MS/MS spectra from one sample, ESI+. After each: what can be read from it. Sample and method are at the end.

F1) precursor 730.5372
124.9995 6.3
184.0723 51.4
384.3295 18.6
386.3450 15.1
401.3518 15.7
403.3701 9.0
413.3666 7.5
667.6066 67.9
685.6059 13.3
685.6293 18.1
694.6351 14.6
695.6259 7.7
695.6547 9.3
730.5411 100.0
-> PC 32:2, C40H76NO8P, [M+H]+; phosphatidylcholine by its class-specific fragments. RT = 618 s.
Assigned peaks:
730.5411 C40H77NO8P+ (precursor)
413.3666 C28H47NO+•
184.0723 C5H15NO4P+
124.9995 C2H6O4P+

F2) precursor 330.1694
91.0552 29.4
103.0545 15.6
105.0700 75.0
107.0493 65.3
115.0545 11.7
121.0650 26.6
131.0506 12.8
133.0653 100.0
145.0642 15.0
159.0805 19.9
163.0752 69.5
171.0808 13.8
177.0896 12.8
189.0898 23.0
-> The ion is C19H24NO4+. Likely class: Benzene and substituted derivatives. Confidence 1.00. RT = 661 s.
Assigned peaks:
189.0898 C12H13O2+
171.0808 C12H11O+
163.0752 C10H11O2+
159.0805 C11H11O+
145.0642 C10H9O+
133.0653 C9H9O+
121.0650 C8H9O+
115.0545 C9H7+
107.0493 C7H7O+
105.0700 C8H9+
103.0545 C8H7+
91.0552 C7H7+

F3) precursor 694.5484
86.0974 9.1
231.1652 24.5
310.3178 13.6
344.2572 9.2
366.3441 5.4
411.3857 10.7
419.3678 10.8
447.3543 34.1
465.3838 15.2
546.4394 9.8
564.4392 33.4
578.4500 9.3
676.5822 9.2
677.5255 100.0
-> Ion C41H73N3NaO4+; neutral C41H73N3O4, RDBE 7; structure open. RT = 562 s.
Assigned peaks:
677.5255 C41H70N2NaO4+ (NH3 lost)
564.4392 C35H59NNaO3+
546.4394 C34H57N3NaO+
447.3543 C25H48N2NaO3+
366.3441 C20H45N3NaO+
86.0974 C5H12N+

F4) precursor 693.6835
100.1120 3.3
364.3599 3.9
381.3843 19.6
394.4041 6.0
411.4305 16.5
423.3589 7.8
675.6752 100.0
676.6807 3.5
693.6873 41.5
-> Tentative composition C44H89N2O3+. Confidence 0.68. RT = 657 s.
Assigned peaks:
693.6873 C44H89N2O3+ (precursor)
675.6752 C44H87N2O2+ (H2O lost)
411.4305 C26H55N2O+
394.4041 C26H52NO+
381.3843 C24H49N2O+

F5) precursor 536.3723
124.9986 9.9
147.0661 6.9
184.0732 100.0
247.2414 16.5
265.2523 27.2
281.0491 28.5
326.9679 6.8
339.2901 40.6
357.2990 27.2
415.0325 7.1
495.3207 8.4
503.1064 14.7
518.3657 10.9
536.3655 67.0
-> [M+H]+ of LPC 19:1, C27H54NO7P (rule-based lipid annotation). RT = 514 s.
Assigned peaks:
536.3655 C27H55NO7P+ (precursor)
357.2990 C21H41O4+
339.2901 C21H39O3+
265.2523 C18H33O+
247.2414 C18H31+
184.0732 C5H15NO4P+
147.0661 C6H11O4+

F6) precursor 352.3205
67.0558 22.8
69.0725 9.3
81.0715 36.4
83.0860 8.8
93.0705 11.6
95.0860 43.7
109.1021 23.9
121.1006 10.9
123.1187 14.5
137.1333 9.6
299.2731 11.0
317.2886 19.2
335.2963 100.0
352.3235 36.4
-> The ion is C22H42NO2+. Confidence 1.00. RT = 493 s.
Assigned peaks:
352.3235 C22H42NO2+ (precursor)
335.2963 C22H39O2+ (NH3 lost)
299.2731 C22H35+ (2 H2O + NH3 lost)
137.1333 C10H17+
121.1006 C9H13+
109.1021 C8H13+
95.0860 C7H11+
93.0705 C7H9+
83.0860 C6H11+

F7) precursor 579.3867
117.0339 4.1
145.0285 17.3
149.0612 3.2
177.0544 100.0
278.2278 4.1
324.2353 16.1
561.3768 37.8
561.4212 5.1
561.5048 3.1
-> Ion C33H55O8+, likely [M+H]+ of C33H54O8; structure open. Likely class: Cinnamic acids and derivatives. Confidence 0.97. RT = 523 s.
Candidates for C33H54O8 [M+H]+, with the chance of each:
COc1cc(C=CC(=O)OCCCCCCCCCCCCCCCCCCCC(=O)OCC(O)CO)ccc1O (in silico) (20%)
none of these (80%)
Assigned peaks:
561.3768 C33H53O7+ (H2O lost)
177.0544 C10H9O3+
145.0285 C9H5O2+
117.0339 C8H5O+

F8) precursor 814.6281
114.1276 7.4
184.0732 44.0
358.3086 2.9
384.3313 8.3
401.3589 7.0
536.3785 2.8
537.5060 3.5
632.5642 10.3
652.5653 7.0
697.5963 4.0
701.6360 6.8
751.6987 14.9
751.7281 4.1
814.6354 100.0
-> Lipid: PC 38:2 (C46H88NO8P, [M+H]+). RT = 717 s.
Assigned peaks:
814.6354 C46H89NO8P+ (precursor)
701.6360 C45H83NO4+•
632.5642 C40H74NO4+
184.0732 C5H15NO4P+
114.1276 C7H16N+

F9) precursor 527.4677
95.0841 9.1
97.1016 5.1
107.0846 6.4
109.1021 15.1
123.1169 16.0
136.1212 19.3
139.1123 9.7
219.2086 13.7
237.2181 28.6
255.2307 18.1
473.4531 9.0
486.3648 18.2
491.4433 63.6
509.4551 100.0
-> Ion C32H63O5+, likely [M+H]+ of C32H62O5; structure open. Confidence 0.92. RT = 581 s.
Candidates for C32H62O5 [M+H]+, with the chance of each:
16-(16-hydroxyhexadecanoyloxy)hexadecanoic acid, O=C(O)CCCCCCCCCCCCCCCOC(=O)CCCCCCCCCCCCCCCO (26%)
16-hydroxyhexadecanoyl 16-hydroxyhexadecanoate, O=C(CCCCCCCCCCCCCCCO)OC(=O)CCCCCCCCCCCCCCCO (8%)
none of these (66%)
Assigned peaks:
509.4551 C32H61O4+ (H2O lost)
491.4433 C32H59O3+ (2 H2O lost)
255.2307 C16H31O2+
139.1123 C9H15O+
123.1169 C9H15+
109.1021 C8H13+
107.0846 C8H11+
97.1016 C7H13+

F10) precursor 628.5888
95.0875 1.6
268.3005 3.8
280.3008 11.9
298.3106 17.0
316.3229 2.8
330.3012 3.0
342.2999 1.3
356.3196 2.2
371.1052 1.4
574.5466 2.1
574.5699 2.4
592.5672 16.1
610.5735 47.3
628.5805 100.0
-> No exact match. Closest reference: Cer 34:0;O2 ([M+H]+ 540.5350), shifted by +88.0524 (+C4H8O2). Likely C38H77NO5, observed as [M+H]+. The scaffold is a hypothesis. RT = 705 s.
Assigned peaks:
628.5805 C38H78NO5+ (precursor)
610.5735 C38H76NO4+ (H2O lost)
592.5672 C38H74NO3+ (2 H2O lost)
330.3012 C19H40NO3+
316.3229 C19H42NO2+
298.3106 C19H40NO+
280.3008 C19H38N+
268.3005 C18H38N+

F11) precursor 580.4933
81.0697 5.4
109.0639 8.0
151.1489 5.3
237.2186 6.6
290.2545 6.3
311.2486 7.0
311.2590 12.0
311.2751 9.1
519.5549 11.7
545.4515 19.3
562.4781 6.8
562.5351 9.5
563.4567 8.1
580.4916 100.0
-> The ion is C33H67NNaO5+. Likely class: Sphingolipids. This ion alone may not settle the call. Confidence 0.98. RT = 638 s.
Assigned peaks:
580.4916 C33H67NNaO5+ (precursor)
562.4781 C33H65NNaO4+ (H2O lost)
311.2751 C23H35+
311.2590 C19H35O3+
237.2186 C14H30NaO+
151.1489 C11H19+
109.0639 C7H9O+
81.0697 C6H9+

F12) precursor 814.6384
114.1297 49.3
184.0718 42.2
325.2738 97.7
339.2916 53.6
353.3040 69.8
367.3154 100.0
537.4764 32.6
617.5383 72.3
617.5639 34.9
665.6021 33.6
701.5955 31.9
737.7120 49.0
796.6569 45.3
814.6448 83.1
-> Precursor ion composition C46H88NO10+; no structure assigned. RT = 700 s.
Assigned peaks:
814.6448 C46H88NO10+ (precursor)
617.5639 C44H73O+
353.3040 C22H41O3+
325.2738 C20H37O3+
184.0718 C9H12O4+•

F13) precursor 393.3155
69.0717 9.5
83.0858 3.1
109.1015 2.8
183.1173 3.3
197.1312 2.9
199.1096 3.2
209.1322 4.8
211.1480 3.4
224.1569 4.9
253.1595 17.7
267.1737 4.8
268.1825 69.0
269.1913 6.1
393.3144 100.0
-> The ion is C28H41O+. Confidence 0.95. RT = 602 s.
Assigned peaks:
393.3144 C28H41O+ (precursor)
269.1913 C19H25O+
268.1825 C19H24O+•
267.1737 C19H23O+
253.1595 C18H21O+
211.1480 C16H19+
209.1322 C16H17+
197.1312 C15H17+
183.1173 C14H15+
109.1015 C8H13+
83.0858 C6H11+

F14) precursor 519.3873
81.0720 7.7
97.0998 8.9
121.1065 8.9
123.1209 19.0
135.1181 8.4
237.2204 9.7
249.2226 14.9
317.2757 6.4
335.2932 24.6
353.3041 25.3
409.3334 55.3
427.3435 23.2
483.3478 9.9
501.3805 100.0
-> Ion C28H55O8+, likely [M+H]+ of C28H54O8; structure open. Likely class: Glycerolipids. Confidence 0.95. RT = 486 s.
Candidates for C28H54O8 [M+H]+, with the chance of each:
O=C(CCCCCCCCCCCCCCCCCCCCC(=O)OCC(O)CO)OCC(O)CO (in silico) (10%)
CC(C)CCCCCCCCCCCCCCCC(CC(=O)OCC(O)CO)C(=O)OCC(O)CO (3%)
none of these (87%)
Assigned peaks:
501.3805 C28H53O7+ (H2O lost)
427.3435 C25H47O5+ (C3H8O3 lost)
409.3334 C25H45O4+
353.3041 C22H41O3+
249.2226 C17H29O+
237.2204 C16H29O+

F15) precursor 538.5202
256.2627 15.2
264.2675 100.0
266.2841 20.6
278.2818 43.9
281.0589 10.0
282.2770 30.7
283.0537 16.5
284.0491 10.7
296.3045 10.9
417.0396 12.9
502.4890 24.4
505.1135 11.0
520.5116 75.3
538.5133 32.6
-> Cer 34:1;O2, C34H67NO3, [M+H]+; ceramide by its class-specific fragments. RT = 670 s.
Assigned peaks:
538.5133 C34H68NO3+ (precursor)
520.5116 C34H66NO2+ (H2O lost)
266.2841 C18H36N+
264.2675 C18H34N+
256.2627 C16H34NO+

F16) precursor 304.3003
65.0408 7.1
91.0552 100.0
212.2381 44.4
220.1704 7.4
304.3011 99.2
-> The ion is C21H38N+. Likely class: Benzene and substituted derivatives. Possibly formed in the source. Confidence 1.00. RT = 600 s.
Assigned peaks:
304.3011 C21H38N+ (precursor)
212.2381 C14H30N+ (C7H8 lost)
91.0552 C7H7+

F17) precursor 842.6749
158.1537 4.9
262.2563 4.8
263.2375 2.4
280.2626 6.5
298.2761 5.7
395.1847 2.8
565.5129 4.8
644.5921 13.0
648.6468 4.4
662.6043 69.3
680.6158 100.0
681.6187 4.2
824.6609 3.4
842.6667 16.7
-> Ion C48H92NO10+, likely [M+H]+ of C48H91NO10; structure open. Likely class: Sphingolipids. Confidence 0.96. RT = 710 s.
Assigned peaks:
842.6667 C48H92NO10+ (precursor)
680.6158 C42H82NO5+
662.6043 C42H80NO4+
648.6468 C46H82N+
298.2761 C18H36NO2+
280.2626 C18H34NO+
158.1537 C9H20NO+

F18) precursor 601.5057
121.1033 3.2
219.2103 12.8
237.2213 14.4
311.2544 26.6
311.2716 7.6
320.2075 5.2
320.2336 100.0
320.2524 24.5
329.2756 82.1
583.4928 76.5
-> The ion is C36H70KN2O2+. This ion alone may not settle the call. Confidence 0.91. RT = 527 s.
Assigned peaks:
583.4928 C36H68KN2O+ (H2O lost)
320.2336 C18H35KNO+
237.2213 C16H29O+
219.2103 C16H27+

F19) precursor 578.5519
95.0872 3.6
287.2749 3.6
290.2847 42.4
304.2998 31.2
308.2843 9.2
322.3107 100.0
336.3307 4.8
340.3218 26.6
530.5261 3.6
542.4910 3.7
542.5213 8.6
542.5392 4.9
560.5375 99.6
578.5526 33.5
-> Ion C37H72NO3+, likely [M+H]+ of C37H71NO3; structure open. Confidence 0.95. RT = 703 s.
Assigned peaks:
578.5526 C37H72NO3+ (precursor)
560.5375 C37H70NO2+ (H2O lost)
340.3218 C21H42NO2+
322.3107 C21H40NO+
304.2998 C21H38N+
290.2847 C20H36N+

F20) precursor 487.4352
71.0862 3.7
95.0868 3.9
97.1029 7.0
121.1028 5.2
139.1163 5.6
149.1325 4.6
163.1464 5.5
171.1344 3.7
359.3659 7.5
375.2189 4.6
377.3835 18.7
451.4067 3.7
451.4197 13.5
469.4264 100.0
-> The ion is C29H59O5+. This ion alone may not settle the call. Confidence 0.93. RT = 577 s.
Assigned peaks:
469.4264 C29H57O4+ (H2O lost)
359.3659 C26H47+
149.1325 C11H17+

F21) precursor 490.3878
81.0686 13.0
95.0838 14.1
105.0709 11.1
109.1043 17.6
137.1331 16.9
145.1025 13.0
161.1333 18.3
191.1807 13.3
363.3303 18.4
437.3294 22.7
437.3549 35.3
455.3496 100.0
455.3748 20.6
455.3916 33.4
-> The ion is C30H52NO4+. Confidence 0.93. RT = 476 s.
Assigned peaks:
455.3748 C30H49NO2+•
455.3496 C30H47O3+ (H2O + NH3 lost)
191.1807 C14H23+
161.1333 C12H17+
137.1331 C10H17+
105.0709 C8H9+

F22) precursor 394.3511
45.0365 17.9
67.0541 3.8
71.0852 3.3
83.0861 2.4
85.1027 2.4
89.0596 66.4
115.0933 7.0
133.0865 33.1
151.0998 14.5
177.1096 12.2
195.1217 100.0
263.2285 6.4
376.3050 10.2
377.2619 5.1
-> Ion C21H48NO5+, likely [M+NH4]+ of C21H44O5; structure open. Likely class: Organooxygen compounds. Confidence 0.96. RT = 500 s.
Candidates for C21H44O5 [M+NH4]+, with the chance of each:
2-[2-[2-(2-tridecoxyethoxy)ethoxy]ethoxy]ethanol, CCCCCCCCCCCCCOCCOCCOCCOCCO (13%)
2-[2-[2-(2-tridecan-7-yloxyethoxy)ethoxy]ethoxy]ethanol, CCCCCCC(CCCCCC)OCCOCCOCCOCCO (6%)
CCCCCCCCCCCC(C)OCCOCCOCCOCCO (in silico) (4%)
none of these (77%)
Assigned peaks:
195.1217 C8H19O5+

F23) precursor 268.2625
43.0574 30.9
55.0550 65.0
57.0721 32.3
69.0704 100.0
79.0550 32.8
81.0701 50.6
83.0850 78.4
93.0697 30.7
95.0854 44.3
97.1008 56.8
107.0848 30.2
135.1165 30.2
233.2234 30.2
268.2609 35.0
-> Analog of FA 18:1 amide; mass difference -14.0157, -CH2. So [M+H]+ of C17H33NO. Reads as one CH2 fewer (demethylated form or lower homolog). RT = 509 s.
Assigned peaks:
268.2609 C17H34NO+ (precursor)
135.1165 C10H15+
107.0848 C8H11+
97.1008 C7H13+
95.0854 C7H11+
93.0697 C7H9+
83.0850 C6H11+
81.0701 C6H9+
79.0550 C6H7+
69.0704 C5H9+
55.0550 C4H7+

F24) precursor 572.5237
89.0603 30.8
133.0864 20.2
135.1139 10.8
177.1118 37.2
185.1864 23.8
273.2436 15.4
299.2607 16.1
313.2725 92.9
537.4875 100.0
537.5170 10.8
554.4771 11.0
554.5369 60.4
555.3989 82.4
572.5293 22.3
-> [M+NH4]+ of DG 15:0_16:0, C34H66O5 (rule-based lipid annotation). RT = 696 s.
Assigned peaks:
572.5293 C34H70NO5+ (precursor)
537.4875 C34H65O4+ (H2O + NH3 lost)
313.2725 C19H37O3+
299.2607 C21H33N+•
273.2436 C16H33O3+

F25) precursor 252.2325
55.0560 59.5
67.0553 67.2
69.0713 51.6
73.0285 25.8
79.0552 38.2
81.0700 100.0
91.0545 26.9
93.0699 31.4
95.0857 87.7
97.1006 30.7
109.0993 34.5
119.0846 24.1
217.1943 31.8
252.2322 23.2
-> The ion is C16H30NO+. Likely class: Fatty Acyls. Confidence 1.00. RT = 468 s.
Assigned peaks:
252.2322 C16H30NO+ (precursor)
217.1943 C16H25+ (H2O + NH3 lost)
119.0846 C9H11+
97.1006 C7H13+
95.0857 C7H11+
93.0699 C7H9+
91.0545 C7H7+
81.0700 C6H9+
79.0552 C6H7+
67.0553 C5H7+

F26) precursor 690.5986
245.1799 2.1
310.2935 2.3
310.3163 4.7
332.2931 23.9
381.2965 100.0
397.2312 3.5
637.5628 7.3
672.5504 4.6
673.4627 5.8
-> The ion is C41H81NNaO5+. This ion alone may not settle the call. Confidence 0.92. RT = 568 s.
Assigned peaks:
381.2965 C21H42NaO4+

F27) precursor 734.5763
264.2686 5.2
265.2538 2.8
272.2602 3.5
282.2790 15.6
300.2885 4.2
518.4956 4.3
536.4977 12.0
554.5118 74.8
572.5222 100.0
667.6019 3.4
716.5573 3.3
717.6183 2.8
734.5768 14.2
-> The ion is C40H80NO10+. Likely class: Sphingolipids. Confidence 1.00. RT = 639 s.
Assigned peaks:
734.5768 C40H80NO10+ (precursor)
572.5222 C34H70NO5+
554.5118 C34H68NO4+
536.4977 C38H64O+•
300.2885 C18H38NO2+
282.2790 C18H36NO+
264.2686 C18H34N+

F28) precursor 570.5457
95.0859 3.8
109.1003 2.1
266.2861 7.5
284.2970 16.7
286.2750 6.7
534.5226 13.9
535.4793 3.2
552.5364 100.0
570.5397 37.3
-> Lipid Cer 35:0;O3 (C35H71NO4, [M+H]+); chains and positions are not fixed. Confidence 0.94. RT = 665 s.
Assigned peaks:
570.5397 C35H72NO4+ (precursor)
552.5364 C35H70NO3+ (H2O lost)
534.5226 C35H68NO2+ (2 H2O lost)
286.2750 C17H36NO2+
266.2861 C18H36N+

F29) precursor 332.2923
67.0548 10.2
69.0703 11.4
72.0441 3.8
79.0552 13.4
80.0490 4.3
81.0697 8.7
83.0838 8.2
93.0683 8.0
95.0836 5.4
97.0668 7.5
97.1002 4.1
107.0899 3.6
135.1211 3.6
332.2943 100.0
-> The ion is C20H39NNaO+. This ion alone may not settle the call. Confidence 0.94. RT = 563 s.
Assigned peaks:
332.2943 C20H39NNaO+ (precursor)
97.1002 C7H13+
81.0697 C6H9+
80.0490 C5H6N+
79.0552 C6H7+
72.0441 C3H6NO+
69.0703 C5H9+
67.0548 C5H7+

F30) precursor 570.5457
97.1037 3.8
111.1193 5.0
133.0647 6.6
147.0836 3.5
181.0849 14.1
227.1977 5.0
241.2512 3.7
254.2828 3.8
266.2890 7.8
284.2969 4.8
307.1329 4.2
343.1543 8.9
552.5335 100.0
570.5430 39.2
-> Ion C35H72NO4+, likely [M+H]+ of C35H71NO4; structure open. Likely class: Sphingolipids. Confidence 0.95. RT = 701 s.
Assigned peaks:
570.5430 C35H72NO4+ (precursor)
552.5335 C35H70NO3+ (H2O lost)
284.2969 C18H38NO+
133.0647 C9H9O+

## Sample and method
Source given for the study: unidentified soil organisms
Acquired on: TripleTOF 5600
Material: soil
Method: positive mode, TripleTOF 5600
Data set: Nitrogen deposition soil samples
Tags: untargeted soil metabolomics
Repository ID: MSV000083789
